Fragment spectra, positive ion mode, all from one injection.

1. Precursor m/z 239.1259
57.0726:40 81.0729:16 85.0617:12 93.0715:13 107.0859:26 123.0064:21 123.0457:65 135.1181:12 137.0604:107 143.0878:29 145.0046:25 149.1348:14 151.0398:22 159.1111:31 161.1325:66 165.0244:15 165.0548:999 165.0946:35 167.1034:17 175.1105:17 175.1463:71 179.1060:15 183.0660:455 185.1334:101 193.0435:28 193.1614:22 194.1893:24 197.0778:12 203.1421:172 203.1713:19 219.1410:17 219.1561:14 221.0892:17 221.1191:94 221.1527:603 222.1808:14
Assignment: Likely formula C13H18O4 ([M+H]+, ion C13H19O4+). Eluted at 18.3 min.
Peaks: m/z 123.0457 C7H7O2+ | m/z 137.0604 C8H9O2+ | m/z 161.1325 C12H17+ (loss of CH2O4) | m/z 165.0548 C9H9O3+ (loss of C4H10O) | m/z 183.0660 C9H11O4+ (loss of C4H8) | m/z 221.1191 C13H17O3+ (loss of H2O)

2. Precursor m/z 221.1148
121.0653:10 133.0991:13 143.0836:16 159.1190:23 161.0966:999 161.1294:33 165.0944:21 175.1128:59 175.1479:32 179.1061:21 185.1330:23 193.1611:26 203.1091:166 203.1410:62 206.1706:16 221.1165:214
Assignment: Ion formula C13H17O3+; adduct and structure open. Eluted at 18.4 min.
Peaks: m/z 161.0966 C11H13O+ (loss of C2H4O2) | m/z 175.1128 C12H15O+ (loss of CH2O2) | m/z 203.1091 C13H15O2+ (loss of H2O) | m/z 221.1165 C13H17O3+ precursor

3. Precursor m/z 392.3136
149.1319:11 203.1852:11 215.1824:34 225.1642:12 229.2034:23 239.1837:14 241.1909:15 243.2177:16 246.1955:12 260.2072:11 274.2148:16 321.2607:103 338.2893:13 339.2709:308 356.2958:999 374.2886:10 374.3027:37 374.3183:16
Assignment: Likely formula C24H41NO3 ([M+H]+, ion C24H42NO3+). Likely class: Steroids and steroid derivatives. Eluted at 18.3 min.
Peaks: m/z 321.2607 C24H33+ (loss of H9NO3) | m/z 339.2709 C24H35O+ (loss of 2 H2O + NH3) | m/z 356.2958 C24H38NO+ (loss of 2 H2O)
Possible structures for C24H41NO3 [M+H]+ (probability): CC(CCC(N)=O)C1CCC2C3CCC4CC(O)CCC4(C)C3CC(O)C12C: 0.48 | CC(CCC(N)=O)C1CCC2C3C(O)CC4CC(O)CCC4(C)C3CCC12C: 0.08 | not listed: 0.44

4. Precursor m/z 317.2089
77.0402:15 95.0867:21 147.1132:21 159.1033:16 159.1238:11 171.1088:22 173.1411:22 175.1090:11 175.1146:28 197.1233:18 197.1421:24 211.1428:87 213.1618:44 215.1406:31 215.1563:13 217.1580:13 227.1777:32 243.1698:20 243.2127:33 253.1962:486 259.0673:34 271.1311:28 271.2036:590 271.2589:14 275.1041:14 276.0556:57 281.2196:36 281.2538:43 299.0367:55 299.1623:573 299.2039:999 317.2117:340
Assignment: Likely formula C20H28O3 ([M+H]+, ion C20H29O3+). Eluted at 18.3 min.
Peaks: m/z 253.1962 C19H25+ (loss of CH2O2 + H2O) | m/z 299.2039 C20H27O2+ (loss of H2O) | m/z 317.2117 C20H29O3+ precursor

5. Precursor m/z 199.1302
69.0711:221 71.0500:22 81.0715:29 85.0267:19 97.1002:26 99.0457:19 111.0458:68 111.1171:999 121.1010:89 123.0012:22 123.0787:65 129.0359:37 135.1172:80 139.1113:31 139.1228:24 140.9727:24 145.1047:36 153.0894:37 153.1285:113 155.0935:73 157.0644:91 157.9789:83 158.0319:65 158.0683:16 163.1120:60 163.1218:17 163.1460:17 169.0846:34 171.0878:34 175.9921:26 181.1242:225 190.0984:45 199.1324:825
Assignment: Ion formula C11H19O3+; adduct and structure open. Eluted at 18.4 min.
Peaks: m/z 69.0711 C5H9+ | m/z 111.0458 C6H7O2+ (loss of C5H12O) | m/z 111.1171 C8H15+ (loss of C3H4O3) | m/z 121.1010 C9H13+ (loss of C2H6O3) | m/z 135.1172 C10H15+ (loss of CH2O2 + H2O) | m/z 153.1285 C10H17O+ (loss of CH2O2) | m/z 163.1120 C11H15O+ (loss of 2 H2O) | m/z 181.1242 C11H17O2+ (loss of H2O) | m/z 199.1324 C11H19O3+ precursor

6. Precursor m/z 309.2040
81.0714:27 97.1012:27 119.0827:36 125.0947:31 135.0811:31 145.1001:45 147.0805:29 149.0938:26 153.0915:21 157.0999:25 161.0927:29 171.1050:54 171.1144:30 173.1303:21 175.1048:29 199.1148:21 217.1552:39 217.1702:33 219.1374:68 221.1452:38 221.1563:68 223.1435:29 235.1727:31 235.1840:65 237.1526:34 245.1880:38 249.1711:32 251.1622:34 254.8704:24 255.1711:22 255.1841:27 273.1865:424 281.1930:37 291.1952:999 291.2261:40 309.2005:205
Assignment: Ion formula C18H29O4+; adduct and structure open. Eluted at 17.8 min.
Peaks: m/z 145.1001 C11H13+ | m/z 219.1374 C14H19O2+ (loss of C4H10O2) | m/z 221.1563 C14H21O2+ (loss of C4H8O2) | m/z 273.1865 C18H25O2+ (loss of 2 H2O) | m/z 291.1952 C18H27O3+ (loss of H2O)

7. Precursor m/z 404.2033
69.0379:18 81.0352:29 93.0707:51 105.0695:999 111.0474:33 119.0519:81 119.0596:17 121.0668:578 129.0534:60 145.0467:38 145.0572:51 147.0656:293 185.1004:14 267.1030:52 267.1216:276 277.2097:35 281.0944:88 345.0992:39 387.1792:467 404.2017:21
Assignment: Likely formula C22H26O6 ([M+NH4]+, ion C22H30NO6+). Eluted at 18.2 min.
Peaks: m/z 93.0707 C7H9+ | m/z 105.0695 C8H9+ | m/z 121.0668 C8H9O+ | m/z 129.0534 C6H9O3+ | m/z 147.0656 C6H11O4+ | m/z 267.1216 C14H19O5+ | m/z 387.1792 C22H27O6+ (loss of NH3)
Possible structures for C22H26O6 [M+NH4]+ (probability): Cc1ccc(C2OC3COC(c4ccc(C)cc4)OC3C(C(O)CO)O2)cc1: 0.47 | Cc1cccc(C2OC3COC(c4cccc(C)c4)OC3C(C(O)CO)O2)c1: 0.06 | Cc1ccccc1C1OC2COC(c3ccccc3C)OC2C(C(O)CO)O1: 0.05 | Cc1ccc(C2OCC(C3OC(c4ccc(C)cc4)OC3C(O)CO)O2)cc1: 0.04 | not listed: 0.38

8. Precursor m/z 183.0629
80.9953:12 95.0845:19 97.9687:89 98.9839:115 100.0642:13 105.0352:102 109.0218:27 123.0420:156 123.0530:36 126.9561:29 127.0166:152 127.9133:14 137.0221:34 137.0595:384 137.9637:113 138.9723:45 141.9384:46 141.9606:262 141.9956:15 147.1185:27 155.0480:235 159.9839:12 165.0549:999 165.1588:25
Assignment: Likely formula C9H10O4 ([M+H]+, ion C9H11O4+). Eluted at 18.4 min.
Peaks: m/z 105.0352 C7H5O+ (loss of C2H6O3) | m/z 137.0595 C8H9O2+ (loss of CH2O2) | m/z 165.0549 C9H9O3+ (loss of H2O)
Possible structures for C9H10O4 [M+H]+ (probability): 3,5-Dihydroxyphenylpropionoic acid, O=C(O)CCc1cc(O)cc(O)c1: 0.30 | Dihydrocaffeic acid, O=C(O)CCc1ccc(O)c(O)c1: 0.05 | not listed: 0.65

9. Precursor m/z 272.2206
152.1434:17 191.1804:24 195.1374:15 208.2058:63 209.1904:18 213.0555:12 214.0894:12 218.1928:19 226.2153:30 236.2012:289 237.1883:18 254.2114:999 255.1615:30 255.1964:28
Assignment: Likely formula C15H29NO3 ([M+H]+, ion C15H30NO3+). Eluted at 17.9 min.
Peaks: m/z 208.2058 C14H26N+ (loss of CH2O2 + H2O) | m/z 236.2012 C15H26NO+ (loss of 2 H2O) | m/z 254.2114 C15H28NO2+ (loss of H2O)

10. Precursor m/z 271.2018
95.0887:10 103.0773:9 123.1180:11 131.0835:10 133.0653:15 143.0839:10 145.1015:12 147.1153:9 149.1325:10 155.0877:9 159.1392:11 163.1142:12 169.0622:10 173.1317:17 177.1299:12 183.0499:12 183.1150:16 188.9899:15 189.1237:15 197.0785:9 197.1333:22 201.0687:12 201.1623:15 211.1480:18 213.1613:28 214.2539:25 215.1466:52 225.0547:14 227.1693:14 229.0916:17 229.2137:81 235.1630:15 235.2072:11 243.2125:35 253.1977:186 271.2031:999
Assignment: No confident match or formula. Eluted at 17.7 min.

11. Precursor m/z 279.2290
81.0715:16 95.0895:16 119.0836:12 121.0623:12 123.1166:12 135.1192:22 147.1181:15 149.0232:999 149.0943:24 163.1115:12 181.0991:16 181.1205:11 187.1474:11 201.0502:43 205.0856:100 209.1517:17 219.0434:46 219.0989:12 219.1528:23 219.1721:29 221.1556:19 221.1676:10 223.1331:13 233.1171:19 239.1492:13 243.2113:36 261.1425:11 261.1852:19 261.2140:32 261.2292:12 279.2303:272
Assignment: No annotation. Eluted at 18.2 min.

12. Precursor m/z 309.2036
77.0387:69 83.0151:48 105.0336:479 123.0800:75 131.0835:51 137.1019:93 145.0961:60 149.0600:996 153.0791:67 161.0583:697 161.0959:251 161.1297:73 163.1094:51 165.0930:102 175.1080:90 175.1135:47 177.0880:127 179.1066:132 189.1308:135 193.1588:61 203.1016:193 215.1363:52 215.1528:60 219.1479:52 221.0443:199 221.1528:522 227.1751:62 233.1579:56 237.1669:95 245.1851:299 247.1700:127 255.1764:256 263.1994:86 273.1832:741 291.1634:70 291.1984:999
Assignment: Ion formula C18H29O4+; adduct and structure open. Eluted at 18.3 min.
Peaks: m/z 77.0387 C6H5+ | m/z 105.0336 C7H5O+ | m/z 123.0800 C8H11O+ | m/z 149.0600 C9H9O2+ | m/z 161.0959 C11H13O+ | m/z 165.0930 C10H13O2+ | m/z 175.1135 C12H15O+ | m/z 179.1066 C11H15O2+ | m/z 193.1588 C13H21O+ | m/z 221.1528 C14H21O2+ (loss of C4H8O2) | m/z 237.1669 C18H21+ (loss of H8O4) | m/z 247.1700 C16H23O2+ (loss of C2H6O2) | m/z 255.1764 C18H23O+ (loss of 3 H2O) | m/z 263.1994 C17H27O2+ (loss of CH2O2) | m/z 273.1832 C18H25O2+ (loss of 2 H2O) | m/z 291.1984 C18H27O3+ (loss of H2O)
Possible structures for C18H28O4 [M+H]+ (probability): 16-B1-PhytoP (LMFA02030004), CCC(O)C=CC1=C(CCCCCCCC(=O)O)C(=O)CC1: 0.05 | 9-L1-PhytoP (LMFA02030005), CCC1=C(C=CC(O)CCCCCCCC(=O)O)CCC1=O: 0.05 | CCCCCC1=C(C=CC(O)CCCCC(=O)O)CCC1=O: 0.04 | not listed: 0.86

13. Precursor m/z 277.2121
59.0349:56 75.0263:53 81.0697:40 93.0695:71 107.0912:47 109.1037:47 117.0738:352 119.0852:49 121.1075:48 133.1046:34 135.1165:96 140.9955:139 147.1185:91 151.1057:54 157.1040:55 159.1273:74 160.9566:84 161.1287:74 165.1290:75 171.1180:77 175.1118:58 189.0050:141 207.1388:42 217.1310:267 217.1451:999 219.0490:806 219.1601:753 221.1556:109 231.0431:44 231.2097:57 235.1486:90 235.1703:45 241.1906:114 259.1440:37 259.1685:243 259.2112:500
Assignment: Not annotated. Eluted at 18.2 min.

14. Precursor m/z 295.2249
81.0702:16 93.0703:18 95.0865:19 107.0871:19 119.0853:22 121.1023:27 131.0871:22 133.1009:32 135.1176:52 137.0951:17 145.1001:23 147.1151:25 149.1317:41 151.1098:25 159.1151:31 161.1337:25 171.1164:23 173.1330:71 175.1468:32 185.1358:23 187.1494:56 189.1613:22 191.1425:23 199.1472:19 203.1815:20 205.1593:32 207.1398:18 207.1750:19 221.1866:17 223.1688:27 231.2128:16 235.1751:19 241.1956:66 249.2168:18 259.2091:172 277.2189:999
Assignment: Ion formula C18H31O3+; adduct and structure open. Eluted at 18.5 min.
Peaks: m/z 135.1176 C10H15+ | m/z 149.1317 C11H17+ | m/z 241.1956 C18H25+ (loss of 3 H2O) | m/z 259.2091 C18H27O+ (loss of 2 H2O) | m/z 277.2189 C18H29O2+ (loss of H2O)

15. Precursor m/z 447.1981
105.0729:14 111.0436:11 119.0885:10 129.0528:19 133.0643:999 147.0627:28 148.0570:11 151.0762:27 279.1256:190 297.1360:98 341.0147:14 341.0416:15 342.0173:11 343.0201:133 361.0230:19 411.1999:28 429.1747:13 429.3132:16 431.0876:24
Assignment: Ion formula C24H31O8+; adduct and structure open. Eluted at 17.8 min.
Peaks: m/z 133.0643 C9H9O+ | m/z 279.1256 C15H19O5+ | m/z 297.1360 C15H21O6+

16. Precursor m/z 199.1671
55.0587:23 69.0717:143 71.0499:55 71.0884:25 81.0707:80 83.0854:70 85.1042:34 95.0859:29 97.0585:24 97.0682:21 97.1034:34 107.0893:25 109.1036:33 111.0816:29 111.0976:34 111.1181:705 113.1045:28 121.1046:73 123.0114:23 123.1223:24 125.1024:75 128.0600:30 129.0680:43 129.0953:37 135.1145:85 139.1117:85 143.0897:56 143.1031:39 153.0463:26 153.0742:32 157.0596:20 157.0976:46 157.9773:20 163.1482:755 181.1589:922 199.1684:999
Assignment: Ion formula C12H23O2+; adduct and structure open. Eluted at 18.0 min.
Peaks: m/z 69.0717 C5H9+ | m/z 71.0499 C4H7O+ | m/z 81.0707 C6H9+ | m/z 83.0854 C6H11+ | m/z 111.1181 C8H15+ (loss of C4H8O2) | m/z 139.1117 C9H15O+ (loss of C3H8O) | m/z 163.1482 C12H19+ (loss of 2 H2O) | m/z 181.1589 C12H21O+ (loss of H2O) | m/z 199.1684 C12H23O2+ precursor

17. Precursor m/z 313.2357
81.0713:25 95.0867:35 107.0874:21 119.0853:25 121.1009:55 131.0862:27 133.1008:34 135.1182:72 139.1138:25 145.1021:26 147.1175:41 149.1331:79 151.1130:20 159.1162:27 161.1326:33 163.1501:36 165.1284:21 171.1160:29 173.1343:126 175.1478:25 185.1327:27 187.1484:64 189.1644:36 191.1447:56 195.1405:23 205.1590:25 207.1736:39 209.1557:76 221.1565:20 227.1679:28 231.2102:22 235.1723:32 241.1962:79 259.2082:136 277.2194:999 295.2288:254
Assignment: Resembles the [M+H-2H2O]+ spectrum of 3alpha,6beta,7beta,12alpha-Tetrahydroxy-5beta-cholan-24-oic Acid (CC(CCC(=O)O)C1CCC2C3C(O)C(O)C4CC(O)CCC4(C)C3CC(O)C12C, m/z 389.2686); the precursor differs by -C6H4. 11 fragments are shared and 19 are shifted. That gives C18H33O4+. Treat the relationship as a lead only. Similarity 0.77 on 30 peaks. Eluted at 18.5 min.
Peaks: m/z 81.0713 C6H9+ | m/z 95.0867 C7H11+ | m/z 107.0874 C8H11+ | m/z 119.0853 C9H11+ | m/z 121.1009 C9H13+ | m/z 131.0862 C10H11+ | m/z 133.1008 C10H13+ | m/z 135.1182 C10H15+ | m/z 139.1138 C9H15O+ | m/z 145.1021 C11H13+ | m/z 147.1175 C11H15+ | m/z 149.1331 C11H17+ | m/z 151.1130 C10H15O+ | m/z 159.1162 C12H15+ | m/z 161.1326 C12H17+ | m/z 163.1501 C12H19+ | m/z 165.1284 C11H17O+ | m/z 171.1160 C13H15+ | m/z 231.2102 C17H27+ (loss of CH6O4) | m/z 235.1723 C15H23O2+ (loss of C3H10O2) | m/z 241.1962 C18H25+ (loss of H8O4) | m/z 259.2082 C18H27O+ (loss of 3 H2O) | m/z 277.2194 C18H29O2+ (loss of 2 H2O) | m/z 295.2288 C18H31O3+ (loss of H2O)

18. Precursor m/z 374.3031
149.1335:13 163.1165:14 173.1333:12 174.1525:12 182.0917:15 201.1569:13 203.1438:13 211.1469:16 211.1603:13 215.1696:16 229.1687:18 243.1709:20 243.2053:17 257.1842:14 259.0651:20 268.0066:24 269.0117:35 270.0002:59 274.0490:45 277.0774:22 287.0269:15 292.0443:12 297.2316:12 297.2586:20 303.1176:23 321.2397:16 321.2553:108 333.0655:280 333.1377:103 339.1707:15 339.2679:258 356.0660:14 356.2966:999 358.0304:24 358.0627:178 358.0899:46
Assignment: Ion formula C24H40NO2+; adduct and structure open. Likely class: Steroids and steroid derivatives. Eluted at 18.3 min.
Peaks: m/z 339.2679 C24H35O+ (loss of H2O + NH3) | m/z 356.2966 C24H38NO+ (loss of H2O)
Possible structures (probability): CC(CCC(N)=O)C1CCC2C3CC=C4CC(O)CCC4(C)C3CCC12C as [M+H]+: 0.30 | CC(CCC(N)=O)C1CCC2C3CCC4CC(O)CCC4(C)C3CC(O)C12C as [M+H-H2O]+: 0.06 | not listed: 0.64

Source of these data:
Mass spectrometer: TripleTOF 5600
Study design: Aspergillus sydowii was grown at optimal (1 M) and saturated (5.13 M) NaCl to study the metabolome under hypersaline stress. Culture supernatants were compared with their matching salt media controls without the fungus.
Material: culture medium
Run type: medium control
Method: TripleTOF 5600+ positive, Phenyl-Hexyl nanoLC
Treatment: 1 M NaCl (optimal)
Data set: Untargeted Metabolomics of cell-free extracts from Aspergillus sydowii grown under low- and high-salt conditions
Tags: untargeted metabolomics, exometabolome, aspergillus
